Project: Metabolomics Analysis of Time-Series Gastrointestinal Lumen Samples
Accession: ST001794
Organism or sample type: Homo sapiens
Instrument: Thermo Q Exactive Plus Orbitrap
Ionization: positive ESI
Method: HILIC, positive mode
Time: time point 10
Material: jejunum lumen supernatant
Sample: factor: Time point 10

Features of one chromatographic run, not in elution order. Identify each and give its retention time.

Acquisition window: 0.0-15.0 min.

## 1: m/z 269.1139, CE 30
# INTENSE [50-100%]
211.1081 [C10H15N2O3+]; 269.1138 [C12H17N2O5+ (precursor)]
# MODERATE [10-50%]
197.0925 [C9H13N2O3+]
# FAINT [0-10%]
56.0499; 114.0551 [C5H8NO2+]; 142.0867 [C7H12NO2+]; 183.1132 [C9H15N2O2+]
Call: Ion formula C12H17N2O5+; adduct and structure open. It comes off at 1.90 min.

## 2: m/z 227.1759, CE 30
# INTENSE [50-100%]
100.1123 [C6H14N+]; 227.1759 [C12H23N2O2+ (precursor)]
# MODERATE [10-50%]
209.1653 [C12H21N2O+]
# FAINT [0-10%]
83.0857
Call: Ion formula C12H23N2O2+; adduct and structure open. It comes off at 2.08 min.

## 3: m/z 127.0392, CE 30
# INTENSE [50-100%]
127.0394 [C6H7O3+ (precursor)]
# FAINT [0-10%]
53.0389 [C4H5+]; 55.0183 [C3H3O+]; 71.0496 [C4H7O+]; 88.0883; 122.0381
Call: Ion formula C6H7O3+; adduct and structure open. It comes off at 2.21 min.

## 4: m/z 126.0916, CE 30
# INTENSE [50-100%]
98.0602 [C5H8NO+]; 126.0917 [C7H12NO+ (precursor)]
# FAINT [0-10%]
67.0387; 70.0653 [C4H8N+]; 111.0964
Call: Ion formula C7H12NO+; adduct and structure open. Possibly formed in the source. It comes off at 1.98 min.

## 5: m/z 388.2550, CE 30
# INTENSE [50-100%]
89.0599 [C4H9O2+ (*CCOCCO)]; 133.0862 [C6H13O3+ (*CCOCCOCCO)]
# MODERATE [10-50%]
177.1127 [C8H17O4+ (*CCOCCOCCOCCO)]; 371.2287 [C16H35O9+]
# FAINT [0-10%]
87.0443 [C4H7O2+]
Call: C16H34O9, seen as [M+NH4]+; assigned to Octaethylene glycol, OCCOCCOCCOCCOCCOCCOCCOCCO. Likely class: Organooxygen compounds. It comes off at 1.82 min.
Candidates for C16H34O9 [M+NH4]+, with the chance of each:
Octaethylene glycol, OCCOCCOCCOCCOCCOCCOCCOCCO (0.92)
something else (0.08)

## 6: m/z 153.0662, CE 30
# INTENSE [50-100%]
153.0662 [C7H9N2O2+ (precursor)]
# FAINT [0-10%]
110.0602 [C6H8NO+]; 122.0239 [C6H4NO2+]; 126.0553 [C6H8NO2+]; 136.0396 [C7H6NO2+]
Call: C7H8N2O2, seen as [M+H]+; assigned to N1-Methyl-2-pyridone-5-carboxamide, Cn1cc(C(N)=O)ccc1=O. It comes off at 2.29 min.
Candidates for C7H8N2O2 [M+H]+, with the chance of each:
N1-Methyl-2-pyridone-5-carboxamide, Cn1cc(C(N)=O)ccc1=O (0.94)
something else (0.06)

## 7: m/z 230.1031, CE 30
# INTENSE [50-100%]
86.0602 [C4H8NO+]; 230.1030 [C10H16NO5+ (precursor)]
# MODERATE [10-50%]
99.0443 [C5H7O2+]; 117.0549 [C5H9O3+]; 166.0866 [C9H12NO2+]; 202.1078 [C9H16NO4+]
# FAINT [0-10%]
81.0338 [C5H5O+]; 98.0603 [C5H8NO+]; 184.0974 [C9H14NO3+]; 212.0924 [C10H14NO4+]
Call: Ion formula C10H16NO5+; adduct and structure open. It comes off at 1.81 min.

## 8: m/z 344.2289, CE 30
# INTENSE [50-100%]
89.0599 [C4H9O2+ (*CCOCCO)]; 133.0863 [C6H13O3+ (*CCOCCOCCO)]; 327.2019 [C14H31O8+]
# MODERATE [10-50%]
177.1124 [C8H17O4+ (*CCOCCOCCOCCO)]
# FAINT [0-10%]
116.0712
Call: C14H30O8, seen as [M+NH4]+; assigned to heptaethylene glycol, OCCOCCOCCOCCOCCOCCOCCO. Likely class: Organooxygen compounds. It comes off at 1.78 min.
Candidates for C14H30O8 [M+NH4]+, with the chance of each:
heptaethylene glycol, OCCOCCOCCOCCOCCOCCOCCO (0.96)
something else (0.04)

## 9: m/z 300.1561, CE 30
# INTENSE [50-100%]
211.1083 [C10H15N2O3+]; 269.1139 [C12H17N2O5+]
# MODERATE [10-50%]
89.0598 [C4H9O2+]; 115.0867 [C5H11N2O+]
# FAINT [0-10%]
70.0653 [C4H8N+]; 133.0860 [C6H13O3+]; 158.1180 [C8H16NO2+]; 197.0922; 283.1756
Call: Tentative composition C13H22N3O5+. It comes off at 1.89 min.

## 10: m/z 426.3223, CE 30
# INTENSE [50-100%]
355.2639 [C24H35O2+]
# MODERATE [10-50%]
373.2746 [C24H37O3+]
# FAINT [0-10%]
213.1641 [C16H21+]; 245.1545; 319.2428; 337.2531 [C24H33O+]
Call: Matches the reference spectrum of cholic acid. Formula C24H40O5, ion [M+NH4]+, structure CC(CCC(=O)O)C1CCC2C3C(O)CC4CC(O)CCC4(C)C3CC(O)C12C. It comes off at 2.28 min.

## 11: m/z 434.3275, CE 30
# INTENSE [50-100%]
76.0395 [C2H6NO2+]; 416.3168 [C26H42NO3+]
# MODERATE [10-50%]
95.0860 [C7H11+]; 135.1174 [C10H15+]; 155.0105; 323.2741 [C24H35+]; 341.2851 [C24H37O+]
# FAINT [0-10%]
81.0701 [C6H9+]; 85.0648 [C5H9O+]; 109.1016 [C8H13+]; 121.1016 [C9H13+]; 147.1174 [C11H15+]; 149.1330 [C11H17+]; 161.1334 [C12H17+]; 163.1486 [C12H19+]; 201.1645 [C15H21+]; 213.1640 [C16H21+]; 263.2374
Call: [M+H]+ of Glycolithocholic acid (C26H43NO4); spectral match. CC(CCC(=O)NCC(=O)O)C1CCC2C3CCC4CC(O)CCC4(C)C3CCC12C. (Lipids and lipid-like molecules > Steroids and steroid derivatives). It comes off at 2.55 min.

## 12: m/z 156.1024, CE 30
# INTENSE [50-100%]
83.0857 [C6H11+]; 111.0806 [C7H11O+]; 139.0755 [C8H11O2+]
# MODERATE [10-50%]
55.0546 [C4H7+]; 69.0700 [C5H9+]; 79.0546 [C6H7+]; 85.1015 [C6H13+]; 86.0966 [C5H12N+]; 93.0702 [C7H9+]; 95.0860 [C7H11+]; 110.0966 [C7H12N+]; 121.0654 [C8H9O+]; 128.1072 [C7H14NO+]; 138.0920 [C8H12NO+]; 156.1020 [C8H14NO2+ (precursor)]
# FAINT [0-10%]
55.0184 [C3H3O+]; 67.0545 [C5H7+]; 86.0603 [C4H8NO+]
Call: Ion formula C8H14NO2+; adduct and structure open. It comes off at 1.82 min.

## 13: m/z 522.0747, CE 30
# INTENSE [50-100%]
123.0443 [C7H7O2+]; 137.0602 [C8H9O2+]; 175.0759 [C11H11O2+]; 203.0014 [C7H7O5S+]
# MODERATE [10-50%]
161.0597 [C10H9O2+]; 187.0759 [C12H11O2+]; 189.0916 [C12H13O2+]; 217.0174 [C8H9O5S+]; 221.0810 [C12H13O4+]; 255.0325 [C11H11O5S+]; 271.0283 [C11H11O6S+]; 297.1129 [C18H17O4+]; 301.0376 [C12H13O7S+]; 377.0705 [C18H17O7S+]; 407.0803
# FAINT [0-10%]
309.1120; 315.0527; 327.1227
Call: C19H24NO12S2+; most likely C19H20O12S2 as [M+NH4]+. No structure assigned. Likely class: Furanoid lignans. It comes off at 1.79 min.
Candidates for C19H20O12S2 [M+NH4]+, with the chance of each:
COc1cc(C2OCC3C(c4ccc(OS(=O)(=O)O)c(O)c4)OCC23)ccc1OS(=O)(=O)O (in silico) (0.09)
COc1cc(C2OCC3C(c4ccc(O)c(OS(=O)(=O)O)c4)OCC23)ccc1OS(=O)(=O)O (in silico) (0.06)
something else (0.85)

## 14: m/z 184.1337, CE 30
# INTENSE [50-100%]
184.1338 [C10H18NO2+ (precursor)]
# MODERATE [10-50%]
81.0337 [C5H5O+]
# FAINT [0-10%]
60.0811 [C3H10N+]; 72.0810; 95.0495 [C6H7O+]; 102.0913 [C5H12NO+]; 104.1071 [C5H14NO+]; 113.1074; 138.0917 [C8H12NO+]; 166.0871
Call: Ion formula C10H18NO2+; adduct and structure open. It comes off at 2.55 min.

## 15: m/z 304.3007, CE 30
# INTENSE [50-100%]
304.3005 [C21H38N+ (precursor)]
# MODERATE [10-50%]
58.0655 [C3H8N+]; 91.0544 [C7H7+]; 212.2377 [C14H30N+]
# FAINT [0-10%]
203.0705
Call: Ion formula C21H38N+; adduct and structure open. Likely class: Benzene and substituted derivatives. It comes off at 1.81 min.

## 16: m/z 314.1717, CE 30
# INTENSE [50-100%]
269.1139 [C12H17N2O5+]
# MODERATE [10-50%]
211.1082 [C10H15N2O3+]
# FAINT [0-10%]
197.0926 [C9H13N2O3+]
Call: Ion formula C14H24N3O5+; adduct and structure open. It comes off at 1.90 min.

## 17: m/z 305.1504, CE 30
# INTENSE [50-100%]
160.0760 [C10H10NO+]
# MODERATE [10-50%]
287.1396 [C16H19N2O3+]
# FAINT [0-10%]
180.1024 [C10H14NO2+]; 269.1299 [C16H17N2O2+]; 305.1510 [C16H21N2O4+ (precursor)]
Call: C16H21N2O4+; most likely C16H20N2O4 as [M+H]+. No structure assigned. Likely class: Indoles and derivatives. It comes off at 2.09 min.
Candidates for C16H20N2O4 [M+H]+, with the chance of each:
O=C(O)CCCCC(=O)NCCc1c[nH]c2ccc(O)cc12 (in silico) (0.20)
something else (0.80)

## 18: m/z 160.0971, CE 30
# INTENSE [50-100%]
95.0494 [C6H7O+]; 142.0867 [C7H12NO2+]; 142.9962
# MODERATE [10-50%]
53.0390 [C4H5+]; 98.0602 [C5H8NO+]; 105.0449; 160.0974 [C7H14NO3+ (precursor)]
# FAINT [0-10%]
77.0390 [C6H5+]; 86.0603 [C4H8NO+]; 97.0562; 124.0760 [C7H10NO+]
Call: C7H14NO3+; most likely C7H13NO3 as [M+H]+. No structure assigned. It comes off at 2.40 min.
Candidates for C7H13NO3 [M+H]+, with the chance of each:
calystegine A3, OC1CC2CCC(O)(N2)C1O (0.13)
8-azabicyclo[3.2.1]octane-1,2,7-triol, OC1CCC2CC(O)C1(O)N2 (0.08)
something else (0.79)

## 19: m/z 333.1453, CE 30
# INTENSE [50-100%]
241.0978 [C14H13N2O2+]; 283.1085 [C16H15N2O3+]; 301.1189 [C16H17N2O4+]
# MODERATE [10-50%]
58.0654 [C3H8N+]; 91.0544 [C7H7+]; 92.0576; 174.0921 [C11H12NO+]; 191.0821 [C10H11N2O2+]; 215.1192 [C13H15N2O+]; 216.1032 [C13H14NO2+]; 226.0742 [C13H10N2O2+•]; 229.0986 [C13H13N2O2+]; 241.2735; 255.1133 [C15H15N2O2+]; 315.1347 [C17H19N2O4+]; 333.1457 [C17H21N2O5+ (precursor)]
# FAINT [0-10%]
116.0707 [C5H10NO2+]; 231.1132 [C13H15N2O2+]
Call: Ion formula C17H21N2O5+; adduct and structure open. It comes off at 1.77 min.

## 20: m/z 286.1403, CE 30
# INTENSE [50-100%]
211.1083 [C10H15N2O3+]; 269.1140 [C12H17N2O5+]
# FAINT [0-10%]
197.0927 [C9H13N2O3+]
Call: Ion formula C12H20N3O5+; adduct and structure open. It comes off at 1.85 min.

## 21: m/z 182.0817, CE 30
# INTENSE [50-100%]
164.0709 [C9H10NO2+]
# MODERATE [10-50%]
136.0760 [C8H10NO+]; 154.0866 [C8H12NO2+]; 182.0815 [C9H12NO3+ (precursor)]
Call: Ion formula C9H12NO3+; adduct and structure open. It comes off at 2.06 min.

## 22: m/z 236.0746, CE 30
# INTENSE [50-100%]
190.0867 [C11H12NO2+]; 219.0479 [C12H11O2S+]
# MODERATE [10-50%]
218.0817
# FAINT [0-10%]
86.1022; 90.0695; 95.0490 [C6H7O+]; 121.9373; 141.0006 [C6H5O2S+]; 218.1582
Call: Ion formula C12H14NO2S+; adduct and structure open. It comes off at 1.76 min.
Candidates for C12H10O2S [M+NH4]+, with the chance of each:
Diphenylsulfone, O=S(=O)(c1ccccc1)c1ccccc1 (0.30)
something else (0.70)

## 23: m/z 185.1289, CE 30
# INTENSE [50-100%]
126.0916 [C7H12NO+]
# MODERATE [10-50%]
125.1076 [C7H13N2+]; 143.1182 [C7H15N2O+]; 185.1288 [C9H17N2O2+ (precursor)]
# FAINT [0-10%]
98.0602; 100.0759 [C5H10NO+]
Call: Ion formula C9H17N2O2+; adduct and structure open. It comes off at 2.00 min.

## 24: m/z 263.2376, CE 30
# INTENSE [50-100%]
81.0700 [C6H9+]; 95.0858 [C7H11+]; 263.2379 [C18H31O+ (precursor)]
# MODERATE [10-50%]
67.0545 [C5H7+]; 69.0700 [C5H9+]; 83.0854 [C6H11+]; 93.0701 [C7H9+]; 109.1015 [C8H13+]; 121.1012 [C9H13+]; 123.1170 [C9H15+]; 133.1014 [C10H13+]; 137.1329 [C10H17+]; 151.1484 [C11H19+]; 163.1483 [C12H19+]; 245.2278 [C18H29+]
# FAINT [0-10%]
79.0545 [C6H7+]; 97.1013 [C7H13+]; 107.0858 [C8H11+]
Call: Ion formula C18H31O+; adduct and structure open. Likely class: Fatty Acyls. It comes off at 2.14 min.

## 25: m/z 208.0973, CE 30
# INTENSE [50-100%]
147.0445 [C9H7O2+]
# MODERATE [10-50%]
60.0447 [C2H6NO+]; 107.0493 [C7H7O+]; 131.0491 [C9H7O+]; 148.0759 [C9H10NO+]; 173.1329; 208.0963 [C11H14NO3+ (precursor)]
# FAINT [0-10%]
81.0699; 106.0653 [C7H8N+]; 149.0603 [C9H9O2+]; 190.0867 [C11H12NO2+]
Call: Ion formula C11H14NO3+; adduct and structure open. It comes off at 1.77 min.

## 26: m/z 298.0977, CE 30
# INTENSE [50-100%]
136.0621 [C5H6N5+ protonated adenine]
# MODERATE [10-50%]
298.0976 [C11H16N5O3S+ (precursor)]
# FAINT [0-10%]
61.0110 [C2H5S+]; 145.0324 [C6H9O2S+]; 163.0426 [C6H11O3S+ (*C1OC(CSC)C(O)C1O)]
Call: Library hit: 5'-methylthioadenosine; C11H15N5O3S; [M+H]+; CSCC1OC(n2cnc3c(N)ncnc32)C(O)C1O. It comes off at 2.62 min.

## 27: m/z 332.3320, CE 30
# INTENSE [50-100%]
332.3319 [C23H42N+ (precursor)]
# MODERATE [10-50%]
58.0655 [C3H8N+]; 91.0545 [C7H7+]; 240.2692 [C16H34N+]
# FAINT [0-10%]
119.0859 [C9H11+]; 300.1429
Call: [M]+ of C23H42N: Benzyl-dimethyl-tetradecylammonium, CCCCCCCCCCCCCC[N+](C)(C)Cc1ccccc1, or an isomer much like it. Likely class: Benzene and substituted derivatives. It comes off at 1.77 min.
Candidates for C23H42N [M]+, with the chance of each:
Benzyl-dimethyl-tetradecylammonium, CCCCCCCCCCCCCC[N+](C)(C)Cc1ccccc1 (0.96)
something else (0.04)

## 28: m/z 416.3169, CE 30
# INTENSE [50-100%]
76.0395 [C2H6NO2+]; 323.2742 [C24H35+]; 416.3170 [C26H42NO3+ (precursor)]
# MODERATE [10-50%]
81.0701 [C6H9+]; 85.0651 [C5H9O+]; 95.0858 [C7H11+]; 135.1172 [C10H15+]; 149.1330 [C11H17+]; 213.1643 [C16H21+]; 341.2848 [C24H37O+]
# FAINT [0-10%]
107.0858 [C8H11+]; 109.1015 [C8H13+]; 121.1015 [C9H13+]; 147.1172 [C11H15+]; 159.1171 [C12H15+]; 161.1328 [C12H17+]; 187.1491 [C14H19+]; 241.1955 [C18H25+]
Call: Ion formula C26H42NO3+; adduct and structure open. Likely class: Steroids and steroid derivatives. Possibly formed in the source. It comes off at 2.56 min.
